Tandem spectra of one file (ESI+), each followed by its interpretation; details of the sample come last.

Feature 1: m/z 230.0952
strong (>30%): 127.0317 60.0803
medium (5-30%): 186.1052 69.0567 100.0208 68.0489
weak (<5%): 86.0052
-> Neutral formula C9H15N3O2S ([M+H]+); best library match Ergothioneine, SMILES C[N+](C)(C)C(Cc1cnc([S-])[nH]1)C(=O)O. A positional isomer or stereoisomer could give the same spectrum. Belongs to Organic acids and derivatives / Carboxylic acids and derivatives. Retention 77 s.
Peak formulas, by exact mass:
  60.0803 C3H10N+ protonated trimethylamine
  68.0489 C4H6N+
  86.0052 C3H4NS+
  100.0208 C4H6NS+
  127.0317 C5H7N2S+
  186.1052 C8H16N3S+ loss of CO2

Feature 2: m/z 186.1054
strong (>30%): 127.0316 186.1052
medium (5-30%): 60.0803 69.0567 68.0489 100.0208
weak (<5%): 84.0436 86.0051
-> Ion formula C8H16N3S+; adduct and structure open. Possibly formed in the source. Retention 77 s.
Peak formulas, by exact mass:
  60.0803 C3H10N+
  68.0489 C4H6N+
  100.0208 C4H6NS+ loss of C4H10N2
  127.0316 C5H7N2S+ loss of C3H9N
  186.1052 C8H16N3S+ (precursor)

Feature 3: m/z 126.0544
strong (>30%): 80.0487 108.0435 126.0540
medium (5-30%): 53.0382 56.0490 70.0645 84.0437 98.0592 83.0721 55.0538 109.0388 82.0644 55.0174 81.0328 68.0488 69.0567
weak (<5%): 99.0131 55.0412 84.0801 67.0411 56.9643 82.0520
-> Likely formula C6H7NO2 ([M+H]+, ion C6H8NO2+). Retention 78 s.
Peak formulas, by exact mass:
  53.0382 C4H5+ loss of C2H3NO2
  55.0174 C3H3O+ loss of C3H5NO
  55.0538 C4H7+ loss of C2HNO2
  56.0490 C3H6N+ loss of C3H2O2
  68.0488 C4H6N+ loss of C2H2O2
  70.0645 C4H8N+ loss of C2O2
  80.0487 C5H6N+ loss of CH2O2
  81.0328 C5H5O+ loss of CH3NO
  82.0644 C5H8N+ loss of CO2
  84.0437 C4H6NO+ loss of C2H2O
  98.0592 C5H8NO+ loss of CO
  108.0435 C6H6NO+ loss of H2O
  126.0540 C6H8NO2+ (precursor)
Candidates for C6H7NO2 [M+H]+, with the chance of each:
  0.11 4-Aminocatechol, Nc1ccc(O)c(O)c1
  0.04 4-iminocyclohexa-1,5-diene-1,3-diol, N=C1C=CC(O)=CC1O
  0.03 3-aminobenzene-1,2-diol, Nc1cccc(O)c1O
  0.82 not listed

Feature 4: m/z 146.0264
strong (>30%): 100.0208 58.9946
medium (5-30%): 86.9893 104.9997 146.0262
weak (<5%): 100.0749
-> Ion formula C5H8NO2S+; adduct and structure open. Class: Carboxylic acids and derivatives. Possibly formed in the source. Retention 79 s.
Peak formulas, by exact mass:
  58.9946 C2H3S+ loss of C3H5NO2
  86.9893 C3H3OS+ loss of C2H5NO
  100.0208 C4H6NS+ loss of CH2O2
  104.9997 C3H5O2S+ loss of C2H3N
  146.0262 C5H8NO2S+ (precursor)

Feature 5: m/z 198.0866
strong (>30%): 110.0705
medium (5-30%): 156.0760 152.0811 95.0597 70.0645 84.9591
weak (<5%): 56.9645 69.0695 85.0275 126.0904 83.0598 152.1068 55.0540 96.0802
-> C8H11N3O3, [M+H]+: N-Acetylhistidine or an isomer (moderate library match). CC(=O)NC(Cc1cnc[nH]1)C(=O)O. Compound class: Carboxylic acids and derivatives. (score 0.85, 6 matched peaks). Retention 80 s.
Peak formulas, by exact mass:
  83.0598 C4H7N2+
  95.0597 C5H7N2+
  110.0705 C5H8N3+ loss of C3H4O3
  152.0811 C7H10N3O+ loss of CH2O2
  156.0760 C6H10N3O2+ loss of C2H2O

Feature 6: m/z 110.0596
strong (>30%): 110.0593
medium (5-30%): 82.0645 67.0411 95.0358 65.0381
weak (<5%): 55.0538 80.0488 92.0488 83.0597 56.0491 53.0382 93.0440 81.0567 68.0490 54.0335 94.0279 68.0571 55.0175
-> Likely formula C6H7NO ([M+H]+, ion C6H8NO+). Retention 81 s.
Peak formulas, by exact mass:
  53.0382 C4H5+ loss of C2H3NO
  54.0335 C3H4N+ loss of C3H4O
  55.0538 C4H7+ loss of C2HNO
  56.0491 C3H6N+ loss of C3H2O
  65.0381 C5H5+ loss of CH3NO
  68.0490 C4H6N+ loss of C2H2O
  80.0488 C5H6N+ loss of CH2O
  82.0645 C5H8N+ loss of CO
  92.0488 C6H6N+ loss of H2O
  94.0279 C5H4NO+ loss of CH4
  95.0358 C5H5NO+•
  110.0593 C6H8NO+ (precursor)

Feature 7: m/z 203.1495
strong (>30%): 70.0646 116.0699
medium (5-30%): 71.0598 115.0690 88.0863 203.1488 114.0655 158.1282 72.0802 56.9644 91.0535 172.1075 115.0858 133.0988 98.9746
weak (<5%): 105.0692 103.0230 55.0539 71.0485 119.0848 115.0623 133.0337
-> Tentative: Symmetric dimethylarginine (C8H18N4O2, [M+H]+), CN=C(NC)NCCCC(N)C(=O)O, or a close isomer. Could also be N,N-dimethylarginine (CN(C)C(=N)NCCCC(N)C(=O)O). Class: Carboxylic acids and derivatives. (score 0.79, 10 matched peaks). Retention 81 s.
Peak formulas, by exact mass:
  70.0646 C4H8N+
  71.0598 C3H7N2+
  72.0802 C4H10N+
  88.0863 C3H10N3+
  115.0858 C5H11N2O+ loss of C3H8N2O
  116.0699 C5H10NO2+ loss of C3H9N3
  158.1282 C7H16N3O+ loss of CH3NO
  172.1075 C7H14N3O2+ loss of CH5N
  203.1488 C8H19N4O2+ (precursor)

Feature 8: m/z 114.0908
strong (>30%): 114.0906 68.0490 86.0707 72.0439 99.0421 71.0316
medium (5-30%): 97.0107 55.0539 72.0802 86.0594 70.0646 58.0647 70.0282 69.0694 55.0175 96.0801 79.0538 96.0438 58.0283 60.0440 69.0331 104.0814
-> Ion formula C6H12NO+; adduct and structure open. Retention 81 s.
Peak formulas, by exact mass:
  55.0175 C3H3O+ loss of C3H9N
  55.0539 C4H7+ loss of C2H5NO
  58.0283 C2H4NO+ loss of C4H8
  58.0647 C3H8N+ loss of C3H4O
  60.0440 C2H6NO+ loss of C4H6
  68.0490 C4H6N+ loss of C2H6O
  69.0331 C4H5O+ loss of C2H7N
  69.0694 C5H9+ loss of CH3NO
  70.0282 C3H4NO+ loss of C3H8
  70.0646 C4H8N+ loss of C2H4O
  72.0439 C3H6NO+ loss of C3H6
  72.0802 C4H10N+ loss of C2H2O
  79.0538 C6H7+ loss of H2O + NH3
  86.0594 C4H8NO+ loss of C2H4
  96.0801 C6H10N+ loss of H2O
  114.0906 C6H12NO+ (precursor)
Candidates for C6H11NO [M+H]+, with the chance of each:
  0.32 Caprolactam, OC1=NCCCCC1
  0.05 2-imino-4-methylpentanal, CC(C)CC(=N)C=O
  0.05 2-iminohexanal, CCCCC(=N)C=O
  0.58 not listed

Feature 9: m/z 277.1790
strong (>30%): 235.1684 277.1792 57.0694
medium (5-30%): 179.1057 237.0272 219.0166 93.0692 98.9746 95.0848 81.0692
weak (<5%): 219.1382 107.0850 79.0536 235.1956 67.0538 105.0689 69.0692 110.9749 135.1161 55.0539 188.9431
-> Ion formula C17H25O3+; adduct and structure open. Retention 83 s.
Peak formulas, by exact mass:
  57.0694 C4H9+
  79.0536 C6H7+
  81.0692 C6H9+
  93.0692 C7H9+
  95.0848 C7H11+
  107.0850 C8H11+
  179.1057 C11H15O2+ loss of C6H10O
  235.1684 C15H23O2+ loss of C2H2O
  277.1792 C17H25O3+ (precursor)

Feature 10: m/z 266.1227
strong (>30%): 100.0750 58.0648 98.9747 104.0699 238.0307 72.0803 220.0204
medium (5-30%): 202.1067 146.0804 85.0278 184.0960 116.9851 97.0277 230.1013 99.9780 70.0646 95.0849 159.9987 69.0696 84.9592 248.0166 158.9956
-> Likely formula C10H19NO7 ([M+H]+, ion C10H20NO7+). Retention 84 s.
Peak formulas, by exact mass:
  58.0648 C3H8N+
  69.0696 C5H9+
  70.0646 C4H8N+
  72.0803 C4H10N+
  85.0278 C4H5O2+
  95.0849 C7H11+
  97.0277 C5H5O2+
  100.0750 C5H10NO+
  104.0699 C4H10NO2+
  146.0804 C6H12NO3+
  184.0960 C9H14NO3+ loss of CH6O4
  202.1067 C9H16NO4+ loss of CH2O2 + H2O
  230.1013 C10H16NO5+ loss of 2 H2O
Candidates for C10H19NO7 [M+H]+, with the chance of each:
  0.13 CCC(NC(C=O)C(O)C(O)C(O)CO)C(=O)O
  0.87 not listed

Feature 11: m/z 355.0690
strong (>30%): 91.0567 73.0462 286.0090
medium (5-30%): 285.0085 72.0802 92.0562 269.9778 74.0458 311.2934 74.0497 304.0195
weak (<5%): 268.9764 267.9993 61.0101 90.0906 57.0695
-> No confident match or formula. Retention 85 s.

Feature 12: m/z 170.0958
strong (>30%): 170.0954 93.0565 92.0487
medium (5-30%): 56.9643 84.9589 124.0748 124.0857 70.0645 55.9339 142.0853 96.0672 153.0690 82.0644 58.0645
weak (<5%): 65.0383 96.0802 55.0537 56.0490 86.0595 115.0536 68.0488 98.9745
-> Ion formula C12H12N+; adduct and structure open. Retention 86 s.
Peak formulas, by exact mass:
  55.0537 C4H7+
  56.0490 C3H6N+
  65.0383 C5H5+
  68.0488 C4H6N+
  70.0645 C4H8N+
  82.0644 C5H8N+ loss of C7H4
  92.0487 C6H6N+ loss of C6H6
  93.0565 C6H7N+•
  115.0536 C9H7+ loss of C3H5N
  153.0690 C12H9+ loss of NH3
  170.0954 C12H12N+ (precursor)

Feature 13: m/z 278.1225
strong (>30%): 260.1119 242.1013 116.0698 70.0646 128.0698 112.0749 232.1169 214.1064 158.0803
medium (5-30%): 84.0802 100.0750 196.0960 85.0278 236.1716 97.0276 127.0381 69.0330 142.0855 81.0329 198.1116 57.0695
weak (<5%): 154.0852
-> Likely formula C11H19NO7 ([M+H]+, ion C11H20NO7+). Class: Carboxylic acids and derivatives. Retention 87 s.
Peak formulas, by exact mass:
  57.0695 C4H9+
  69.0330 C4H5O+
  70.0646 C4H8N+
  81.0329 C5H5O+
  84.0802 C5H10N+
  85.0278 C4H5O2+
  97.0276 C5H5O2+
  100.0750 C5H10NO+
  112.0749 C6H10NO+
  116.0698 C5H10NO2+
  127.0381 C6H7O3+
  128.0698 C6H10NO2+
  142.0855 C7H12NO2+
  154.0852 C8H12NO2+
  158.0803 C7H12NO3+
  196.0960 C10H14NO3+ loss of CH6O4
  198.1116 C10H16NO3+ loss of CH4O4
  214.1064 C10H16NO4+ loss of CH2O2 + H2O
  232.1169 C10H18NO5+ loss of CH2O2
  242.1013 C11H16NO5+ loss of 2 H2O
  260.1119 C11H18NO6+ loss of H2O
Candidates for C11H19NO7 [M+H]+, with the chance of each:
  0.09 O=C(O)C1CCCN1CC1(O)OCC(O)C(O)C1O
  0.07 N-(1-Deoxy-1-fructosyl)proline, O=C(O)C1CCCN1CC1(O)OC(CO)C(O)C1O
  0.04 O=C(O)C1CCCN1C1C(O)OC(CO)C(O)C1O
  0.03 O=CC(O)C(O)C(O)C(O)CN1CCCC1C(=O)O (in silico)
  0.77 not listed

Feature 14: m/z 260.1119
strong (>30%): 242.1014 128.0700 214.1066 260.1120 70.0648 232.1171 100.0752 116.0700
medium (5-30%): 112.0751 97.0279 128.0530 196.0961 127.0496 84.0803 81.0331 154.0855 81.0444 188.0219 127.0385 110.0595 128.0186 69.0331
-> Ion formula C11H18NO6+; adduct and structure open. Class: Carboxylic acids and derivatives. Retention 87 s.
Peak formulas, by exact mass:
  69.0331 C4H5O+
  70.0648 C4H8N+
  81.0331 C5H5O+
  84.0803 C5H10N+
  97.0279 C5H5O2+
  100.0752 C5H10NO+
  110.0595 C6H8NO+
  112.0751 C6H10NO+
  116.0700 C5H10NO2+
  127.0385 C6H7O3+
  128.0186 CH6NO6+
  128.0700 C6H10NO2+
  154.0855 C8H12NO2+
  196.0961 C10H14NO3+ loss of CH2O2 + H2O
  214.1066 C10H16NO4+ loss of CH2O2
  232.1171 C10H18NO5+ loss of CO
  242.1014 C11H16NO5+ loss of H2O
  260.1120 C11H18NO6+ (precursor)

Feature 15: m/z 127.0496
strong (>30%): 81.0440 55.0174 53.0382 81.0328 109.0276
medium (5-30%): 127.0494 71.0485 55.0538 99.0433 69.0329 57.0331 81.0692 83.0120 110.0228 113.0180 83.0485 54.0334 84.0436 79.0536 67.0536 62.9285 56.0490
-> Ion formula C5H7N2O2+; adduct and structure open. Retention 87 s.
Peak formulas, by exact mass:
  53.0382 C4H5+ loss of CH2N2O2
  54.0334 C3H4N+ loss of C2H3NO2
  55.0174 C3H3O+ loss of C2H4N2O
  55.0538 C4H7+ loss of CN2O2
  56.0490 C3H6N+ loss of C2HNO2
  57.0331 C3H5O+ loss of C2H2N2O
  69.0329 C4H5O+ loss of CH2N2O
  71.0485 C4H7O+ loss of CN2O
  81.0440 C4H5N2+ loss of CH2O2
  83.0120 C4H3O2+ loss of CH4N2
  84.0436 C4H6NO+ loss of HNCO
  110.0228 C5H4NO2+ loss of NH3
  127.0494 C5H7N2O2+ (precursor)

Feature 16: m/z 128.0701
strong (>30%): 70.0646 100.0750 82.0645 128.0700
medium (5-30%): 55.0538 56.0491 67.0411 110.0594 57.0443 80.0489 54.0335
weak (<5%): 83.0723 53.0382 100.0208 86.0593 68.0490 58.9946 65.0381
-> Ion formula C6H10NO2+; adduct and structure open. Retention 88 s.
Peak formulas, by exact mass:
  53.0382 C4H5+ loss of C2H5NO2
  54.0335 C3H4N+ loss of C3H6O2
  55.0538 C4H7+ loss of C2H3NO2
  56.0491 C3H6N+ loss of C3H4O2
  70.0646 C4H8N+ loss of C2H2O2
  80.0489 C5H6N+ loss of CH4O2
  82.0645 C5H8N+ loss of CH2O2
  100.0750 C5H10NO+ loss of CO
  110.0594 C6H8NO+ loss of H2O
  128.0700 C6H10NO2+ (precursor)

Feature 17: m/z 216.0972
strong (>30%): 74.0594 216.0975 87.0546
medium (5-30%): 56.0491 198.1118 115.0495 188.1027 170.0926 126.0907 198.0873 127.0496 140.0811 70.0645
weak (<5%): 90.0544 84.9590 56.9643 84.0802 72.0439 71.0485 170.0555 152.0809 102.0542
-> Ion formula C8H14N3O4+; adduct and structure open. Retention 88 s.
Peak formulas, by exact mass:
  56.0491 C3H6N+
  70.0645 C4H8N+
  74.0594 C3H8NO+
  87.0546 C3H7N2O+
  90.0544 C3H8NO2+
  115.0495 C4H7N2O2+
  126.0907 C7H12NO+ loss of CH2N2O3
  127.0496 C5H7N2O2+ loss of C3H7NO2
  140.0811 C6H10N3O+ loss of C2H4O3
  216.0975 C8H14N3O4+ (precursor)

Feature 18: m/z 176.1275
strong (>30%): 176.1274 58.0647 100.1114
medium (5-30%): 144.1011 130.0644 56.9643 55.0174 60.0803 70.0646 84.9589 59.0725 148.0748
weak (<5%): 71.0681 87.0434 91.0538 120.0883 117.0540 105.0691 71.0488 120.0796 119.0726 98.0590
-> Ion formula C8H18NO3+; adduct and structure open. Retention 89 s.
Peak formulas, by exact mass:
  55.0174 C3H3O+
  58.0647 C3H8N+
  60.0803 C3H10N+
  70.0646 C4H8N+
  71.0488 C4H7O+
  87.0434 C4H7O2+ loss of C4H11NO
  91.0538 C7H7+ loss of CH11NO3
  98.0590 C5H8NO+ loss of C3H10O2
  100.1114 C6H14N+ loss of C2H4O3
  105.0691 C8H9+ loss of H9NO3
  117.0540 C5H9O3+ loss of C3H9N
  144.1011 C7H14NO2+ loss of CH4O
  176.1274 C8H18NO3+ (precursor)
Candidates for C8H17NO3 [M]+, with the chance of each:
  0.18 (2-carboxy-3-methoxypropyl)-trimethylazanium, COCC(C[N+](C)(C)C)C(=O)[O-]
  0.82 not listed

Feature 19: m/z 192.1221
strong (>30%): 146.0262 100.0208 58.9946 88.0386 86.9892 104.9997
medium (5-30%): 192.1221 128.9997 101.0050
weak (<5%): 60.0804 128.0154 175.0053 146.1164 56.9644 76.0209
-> No confident match or formula. Retention 89 s.

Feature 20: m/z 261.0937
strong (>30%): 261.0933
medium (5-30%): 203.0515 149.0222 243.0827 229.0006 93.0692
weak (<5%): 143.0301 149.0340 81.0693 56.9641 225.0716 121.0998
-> Likely formula C9H18O7 ([M+Na]+, ion C9H18NaO7+). Class: Fatty Acyls. Retention 93 s.
Peak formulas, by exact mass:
  81.0693 C6H9+
  93.0692 C7H9+
  143.0301 C4H8NaO4+
  203.0515 C6H12NaO6+ loss of C3H6O
  243.0827 C9H16NaO6+ loss of H2O
  261.0933 C9H18NaO7+ (precursor)
Candidates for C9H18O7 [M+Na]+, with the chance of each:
  0.18 4,5,6,7,8,9-hexahydroxynonan-2-one, CC(=O)CC(O)C(O)C(O)C(O)C(O)CO
  0.82 not listed

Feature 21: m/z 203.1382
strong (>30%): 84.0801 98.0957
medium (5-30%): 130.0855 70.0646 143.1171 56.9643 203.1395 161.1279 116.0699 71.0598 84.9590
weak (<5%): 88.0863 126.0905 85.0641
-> Likely formula C9H18N2O3 ([M+H]+, ion C9H19N2O3+). Class: Carboxylic acids and derivatives. Retention 93 s.
Peak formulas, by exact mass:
  70.0646 C4H8N+
  71.0598 C3H7N2+
  84.0801 C5H10N+
  85.0641 C5H9O+
  98.0957 C6H12N+
  116.0699 C5H10NO2+ loss of C4H9NO
  126.0905 C7H12NO+ loss of C2H7NO2
  130.0855 C6H12NO2+ loss of C3H7NO
  143.1171 C7H15N2O+ loss of C2H4O2
  161.1279 C7H17N2O2+ loss of C2H2O
  203.1395 C9H19N2O3+ (precursor)
Candidates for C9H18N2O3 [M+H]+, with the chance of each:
  0.37 N2-acetyl,N6-methyllysine, CNCCCCC(NC(C)=O)C(=O)O
  0.03 2-[acetyl(methyl)amino]-6-aminohexanoic acid, CC(=O)N(C)C(CCCCN)C(=O)O
  0.60 not listed

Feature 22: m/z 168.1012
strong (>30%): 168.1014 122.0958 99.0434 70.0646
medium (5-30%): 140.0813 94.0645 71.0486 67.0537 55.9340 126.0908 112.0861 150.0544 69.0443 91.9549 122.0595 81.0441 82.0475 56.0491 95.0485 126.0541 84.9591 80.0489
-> Ion formula C9H14NO2+; adduct and structure open. Retention 95 s.
Peak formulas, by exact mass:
  56.0491 C3H6N+
  67.0537 C5H7+
  70.0646 C4H8N+ loss of C5H6O2
  71.0486 C4H7O+ loss of C5H7NO
  80.0489 C5H6N+ loss of C4H8O2
  94.0645 C6H8N+ loss of C3H6O2
  95.0485 C6H7O+ loss of C3H7NO
  99.0434 C5H7O2+ loss of C4H7N
  122.0595 C7H8NO+ loss of C2H6O
  122.0958 C8H12N+ loss of CH2O2
  126.0541 C6H8NO2+ loss of C3H6
  126.0908 C7H12NO+ loss of C2H2O
  168.1014 C9H14NO2+ (precursor)

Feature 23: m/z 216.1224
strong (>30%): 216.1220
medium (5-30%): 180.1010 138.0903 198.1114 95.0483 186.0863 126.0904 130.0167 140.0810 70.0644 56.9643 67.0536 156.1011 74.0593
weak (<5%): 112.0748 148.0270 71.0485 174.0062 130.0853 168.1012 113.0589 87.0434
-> Likely formula C10H17NO4 ([M+H]+, ion C10H18NO4+). Retention 95 s.
Peak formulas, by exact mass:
  67.0536 C5H7+
  70.0644 C4H8N+
  71.0485 C4H7O+
  74.0593 C3H8NO+
  87.0434 C4H7O2+
  95.0483 C6H7O+
  112.0748 C6H10NO+
  113.0589 C6H9O2+
  126.0904 C7H12NO+ loss of C3H6O3
  130.0853 C6H12NO2+ loss of C4H6O2
  138.0903 C8H12NO+ loss of C2H6O3
  156.1011 C8H14NO2+ loss of C2H4O2
  168.1012 C9H14NO2+ loss of CH4O2
  180.1010 C10H14NO2+ loss of 2 H2O
  198.1114 C10H16NO3+ loss of H2O
  216.1220 C10H18NO4+ (precursor)

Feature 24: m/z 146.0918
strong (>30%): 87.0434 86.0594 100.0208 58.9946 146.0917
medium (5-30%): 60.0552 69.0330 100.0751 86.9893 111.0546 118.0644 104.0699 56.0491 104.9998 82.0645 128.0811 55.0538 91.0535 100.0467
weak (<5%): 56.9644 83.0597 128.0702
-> Likely formula C5H11N3O2 ([M+H]+, ion C5H12N3O2+). Retention 96 s.
Peak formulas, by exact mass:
  55.0538 C4H7+ loss of CH5N3O2
  56.0491 C3H6N+ loss of C2H6N2O2
  69.0330 C4H5O+ loss of CH7N3O
  83.0597 C4H7N2+ loss of CH5NO2
  86.0594 C4H8NO+ loss of CH4N2O
  87.0434 C4H7O2+ loss of CH5N3
  104.0699 C4H10NO2+ loss of CH2N2
  111.0546 C5H7N2O+ loss of H2O + NH3
  128.0811 C5H10N3O+ loss of H2O
  146.0917 C5H12N3O2+ (precursor)
Candidates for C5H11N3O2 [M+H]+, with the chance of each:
  0.46 4-guanidinobutanoic acid, NC(N)=NCCCC(=O)O
  0.07 4-(hydrazinylmethylideneamino)butanoic acid, NN=CNCCCC(=O)O
  0.47 not listed

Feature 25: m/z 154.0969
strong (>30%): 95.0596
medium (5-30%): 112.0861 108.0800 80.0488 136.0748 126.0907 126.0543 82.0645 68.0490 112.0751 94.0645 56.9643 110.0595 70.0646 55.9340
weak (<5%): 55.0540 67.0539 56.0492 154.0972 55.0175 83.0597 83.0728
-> Ion formula C7H12N3O+; adduct and structure open. Retention 97 s.
Peak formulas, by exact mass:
  55.0175 C3H3O+ loss of C4H9N3
  55.0540 C4H7+ loss of C3H5N3O
  56.0492 C3H6N+ loss of C4H6N2O
  67.0539 C5H7+ loss of C2H5N3O
  68.0490 C4H6N+ loss of C3H6N2O
  70.0646 C4H8N+ loss of C3H4N2O
  80.0488 C5H6N+ loss of C2H6N2O
  82.0645 C5H8N+ loss of C2H4N2O
  83.0597 C4H7N2+ loss of C3H5NO
  94.0645 C6H8N+ loss of CH4N2O
  95.0596 C5H7N2+ loss of C2H5NO
  110.0595 C6H8NO+ loss of CH4N2
  112.0751 C6H10NO+ loss of CH2N2
  112.0861 C5H10N3+ loss of C2H2O
  154.0972 C7H12N3O+ (precursor)

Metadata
Organism or sample type: Homo sapiens
Acquired on: Orbitrap Fusion Lumos
Study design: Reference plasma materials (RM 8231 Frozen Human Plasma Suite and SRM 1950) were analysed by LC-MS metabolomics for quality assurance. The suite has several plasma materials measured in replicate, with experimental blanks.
Material: plasma (NIST SRM 1950)
Method: C18 HSS T3, positive mode
Extract: cold ethanol protein precipitation
Dataset: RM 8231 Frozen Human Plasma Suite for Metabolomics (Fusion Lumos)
